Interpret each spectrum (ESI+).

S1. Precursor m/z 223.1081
- 84.958: 4
- 87.045: 6 [C4H7O2+]
- 91.052: 7
- 92.052: 6
- 93.068: 6
- 95.066: 6
- 103.054: 29 [C8H7+]
- 104.046: 4
- 107.050: 7 [C7H7O+]
- 110.058: 4
- 120.081: 100 [C8H10N+]
- 121.084: 25
- 130.031: 5
- 131.051: 4
- 132.050: 5
- 132.079: 5
- 133.999: 4
- 134.054: 4
- 137.058: 6
- 139.029: 4
- 141.056: 4
- 143.069: 5 [C7H11O3+ loss of C4H4N2]
- 144.068: 5
- 149.996: 4
- 150.116: 4
- 151.061: 5
- 165.106: 10
- 166.085: 10 [C9H12NO2+ loss of C2H3NO]
- 167.023: 5
- 169.074: 4
- 182.084: 4
- 194.031: 4
- 203.080: 4
- 205.029: 4
- 218.868: 4
- 219.014: 4
Result: Ion C11H15N2O3+, likely [M+H]+ of C11H14N2O3; structure open. Likely class: Carboxylic acids and derivatives. Elutes at 46 s.
Ranked candidates for C11H14N2O3 [M+H]+: 0.38 Glycyl-phenylalanine, NCC(=O)NC(Cc1ccccc1)C(=O)O | 0.62 none of these

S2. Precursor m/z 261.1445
- 82.063: 8
- 84.044: 100 [C4H6NO+]
- 86.094: 14
- 87.097: 5
- 102.054: 5 [C4H8NO2+]
- 102.067: 5
- 105.071: 5 [C8H9+]
- 110.073: 7
- 112.111: 5
- 114.054: 5 [C5H8NO2+]
- 118.066: 14
- 122.053: 5
- 124.114: 9
- 130.050: 44 [C5H8NO3+]
- 132.055: 8
- 133.102: 6
- 137.108: 5 [C8H13N2+]
- 142.048: 17
- 144.078: 6
- 146.059: 6 [C9H8NO+]
- 151.123: 11 [C9H15N2+]
- 157.072: 7
- 159.053: 5
- 168.098: 5
- 170.119: 23
- 171.122: 6
- 187.089: 6
- 197.122: 8
- 198.112: 58 [C10H16NO3+ loss of CH5NO2]
- 199.111: 8
- 205.100: 5
- 208.041: 5
- 209.119: 5
- 244.119: 12
- 245.123: 7
- 252.133: 5
Result: Ion C11H21N2O5+, likely [M+H]+ of C11H20N2O5; structure open. Likely class: Carboxylic acids and derivatives. Elutes at 50 s.
Ranked candidates for C11H20N2O5 [M+H]+: 0.37 gamma-Glutamylleucine, CC(C)CC(NC(=O)CCC(N)C(=O)O)C(=O)O | 0.22 gamma-Glu-Ile, CCC(C)C(NC(=O)CCC(N)C(=O)O)C(=O)O | 0.03 Glu-Leu, CC(C)CC(NC(=O)C(N)CCC(=O)O)C(=O)O | 0.38 none of these

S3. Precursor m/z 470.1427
- 81.046: 2
- 92.048: 2
- 120.043: 12
- 130.050: 2
- 136.076: 2
- 160.084: 2
- 176.057: 22 [C7H6N5O+]
- 177.053: 3
- 180.066: 2
- 187.080: 2
- 196.149: 1
- 197.105: 2
- 212.081: 2
- 242.979: 2
- 245.113: 2
- 246.981: 1
- 267.053: 1
- 268.101: 2
- 276.086: 2
- 292.122: 2
- 295.094: 100 [C14H11N6O2+]
- 295.214: 2
- 296.098: 14
- 306.046: 2
- 313.106: 18
- 313.160: 2
- 314.106: 3
- 323.087: 6
- 337.095: 2
- 341.100: 2
- 356.152: 2
- 366.200: 2
- 369.154: 2
- 383.134: 2
- 399.223: 1
- 425.152: 2
Result: Ion C20H20N7O7+, likely [M+H]+ of C20H19N7O7; structure open. Likely class: Carboxylic acids and derivatives. Elutes at 105 s.
Ranked candidates for C20H19N7O7 [M+H]+: 0.45 N=c1nc(O)c2nc(CN(C=O)c3ccc(C(=O)NC(CCC(=O)O)C(=O)O)cc3)cnc2[nH]1 | 0.55 none of these

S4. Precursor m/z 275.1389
- 84.080: 13 [C5H10N+]
- 90.949: 4
- 95.071: 4
- 102.092: 5
- 103.051: 4
- 103.093: 4
- 116.051: 4
- 130.064: 68 [C9H8N+]
- 131.067: 10
- 131.099: 4
- 136.072: 10
- 139.048: 5
- 142.066: 4 [C10H8N+]
- 144.045: 10 [C9H6NO+]
- 144.081: 8
- 152.070: 7 [C8H10NO2+]
- 156.067: 17 [C10H8N2+•]
- 157.082: 14
- 159.071: 5
- 164.071: 7 [C9H10NO2+]
- 168.071: 6
- 169.073: 43 [C8H11NO3+•]
- 170.085: 6
- 172.112: 100 [C12H14N+]
- 173.127: 6
- 194.098: 4
- 196.100: 7
- 204.132: 4
- 206.067: 5
- 207.077: 6
- 211.125: 20
- 212.072: 5
- 212.129: 4
- 214.075: 4
- 229.134: 11 [C14H17N2O+ loss of CH2O2]
- 257.129: 16 [C15H17N2O2+ loss of H2O]
Result: Ion C15H19N2O3+, likely [M+H]+ of C15H18N2O3; structure open. Elutes at 175 s.

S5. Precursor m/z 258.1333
- 82.068: 5
- 84.077: 6
- 86.061: 5 [C4H8NO+]
- 93.074: 6
- 96.044: 19 [C5H6NO+]
- 110.058: 11
- 111.046: 6
- 112.077: 5
- 113.057: 5
- 122.097: 6
- 124.074: 7
- 124.108: 5
- 128.069: 16 [C6H10NO2+]
- 133.086: 5 [C6H13O3+]
- 134.098: 10
- 135.104: 4
- 140.105: 11
- 148.111: 30 [C10H14N+]
- 149.010: 7
- 151.099: 8
- 152.106: 80 [C9H14NO+]
- 153.118: 9
- 154.083: 8
- 159.096: 5
- 166.122: 18 [C10H16NO+ loss of C2H4O4]
- 170.116: 5
- 176.105: 8
- 184.129: 6
- 193.034: 5
- 194.088: 4
- 194.116: 100 [C11H16NO2+ loss of CH2O2 + H2O]
- 195.122: 9
- 196.096: 6 [C10H14NO3+ loss of C2H6O2]
- 212.131: 13
- 213.134: 6
- 258.133: 5 [precursor]
Result: Composition C12H20NO5+; not identified further. Elutes at 183 s.

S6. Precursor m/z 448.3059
- 95.056: 10
- 106.077: 12 [C8H10+•]
- 107.086: 11 [C8H11+]
- 121.099: 11
- 145.102: 42
- 146.102: 19
- 147.116: 43 [C11H15+]
- 149.130: 22
- 173.136: 15
- 197.130: 13
- 199.148: 25 [C15H19+]
- 200.150: 10
- 201.124: 15
- 201.163: 22 [C15H21+]
- 209.127: 11
- 213.167: 25
- 215.179: 34 [C16H23+]
- 225.163: 10 [C17H21+]
- 229.160: 16
- 241.191: 10
- 245.152: 16 [C16H21O2+]
- 258.123: 10
- 259.172: 11
- 271.204: 15 [C19H27O+]
- 273.178: 11
- 293.225: 12
- 298.220: 10
- 309.257: 100 [C23H33+]
- 310.263: 16
- 325.250: 25
- 327.264: 11
- 335.100: 11
- 337.253: 50 [C24H33O+]
- 355.262: 61 [C24H35O2+ loss of C2H7NO3]
- 356.266: 17
- 371.271: 11
Result: Composition C26H42NO5+; not identified further. Likely class: Steroids and steroid derivatives. Elutes at 305 s.

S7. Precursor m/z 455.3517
- 119.085: 44 [C9H11+]
- 121.099: 29
- 133.101: 15 [C10H13+]
- 134.103: 11
- 135.117: 16 [C10H15+]
- 147.119: 21
- 149.132: 41 [C11H17+]
- 161.133: 35 [C12H17+]
- 171.119: 11
- 173.131: 17 [C13H17+]
- 175.146: 30
- 177.166: 11
- 182.097: 26
- 183.102: 76 [C10H15O3+]
- 184.084: 19
- 184.107: 21
- 187.148: 44 [C14H19+]
- 189.162: 62 [C14H21+]
- 190.165: 14
- 191.147: 11
- 191.179: 100 [C14H23+]
- 192.183: 13
- 199.147: 19 [C15H19+]
- 201.165: 51
- 203.141: 13
- 203.181: 31
- 204.183: 15
- 205.156: 19
- 205.196: 23
- 215.177: 12
- 217.157: 15
- 217.198: 20
- 219.175: 18
- 247.169: 14 [C16H23O2+]
- 397.181: 12
- 455.352: 28 [precursor]
Result: Composition C30H47O3+; not identified further. Elutes at 355 s.
Ranked candidates: 0.22 Echinocystic acid, CC1(C)CCC2(C(=O)O)C(O)CC3(C)C(=CCC4C5(C)CCC(O)C(C)(C)C5CCC43C)C2C1 as [M+H-H2O]+ | 0.06 Pomolic acid, CC1CCC2(C(=O)O)CCC3(C)C(=CCC4C5(C)CCC(O)C(C)(C)C5CCC43C)C2C1(C)O as [M+H-H2O]+ | 0.05 3-Hydroxy-11-ursen-28,13-olide, CC1CCC23CCC4(C)C5(C)CCC6C(C)(C)C(O)CCC6(C)C5C=CC4(OC2=O)C3C1C as [M+H]+ | 0.67 none of these

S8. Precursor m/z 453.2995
- 111.080: 67 [C7H11O+]
- 121.100: 13 [C9H13+]
- 123.080: 100 [C8H11O+]
- 124.083: 14
- 133.101: 24 [C10H13+]
- 135.080: 15 [C9H11O+]
- 137.096: 24 [C9H13O+]
- 145.105: 16
- 147.117: 23 [C11H15+]
- 149.098: 15
- 149.129: 18
- 159.113: 14
- 161.132: 22 [C12H17+]
- 163.151: 18
- 165.127: 17 [C11H17O+]
- 171.117: 27 [C13H15+]
- 173.131: 31 [C13H17+]
- 177.125: 14
- 177.166: 31
- 183.108: 15
- 185.133: 23 [C14H17+]
- 187.147: 34
- 189.164: 25
- 191.144: 30
- 199.151: 19
- 201.127: 15 [C14H17O+]
- 201.167: 14
- 203.182: 43
- 205.122: 15 [C13H17O2+]
- 213.162: 14
- 215.145: 14
- 251.181: 19
- 407.294: 25 [C28H39O2+ loss of CH2O2]
- 409.340: 19
- 435.287: 19 [C29H39O3+ loss of H2O]
- 453.295: 36 [precursor]
Result: Composition C29H41O4+; not identified further. Elutes at 395 s.

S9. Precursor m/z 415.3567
- 77.877: 2
- 95.085: 2
- 145.107: 1
- 149.091: 1
- 151.075: 100 [C9H11O2+]
- 152.078: 9
- 159.082: 1
- 163.111: 2
- 165.091: 3
- 173.096: 3
- 176.084: 5
- 177.091: 10 [C11H13O2+]
- 191.106: 30 [C12H15O2+]
- 192.108: 2
- 205.124: 8
Result: Ion formula probably C28H47O2+. Likely class: Prenol lipids. Elutes at 510 s.

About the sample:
Organism: Mus musculus
MS platform: impact
Health: healthy
Material: caecum tissue
Extract: methanol-water (1:1)
Method: C18 RP-UHPLC, Bruker Maxis Impact, positive ESI
Dataset: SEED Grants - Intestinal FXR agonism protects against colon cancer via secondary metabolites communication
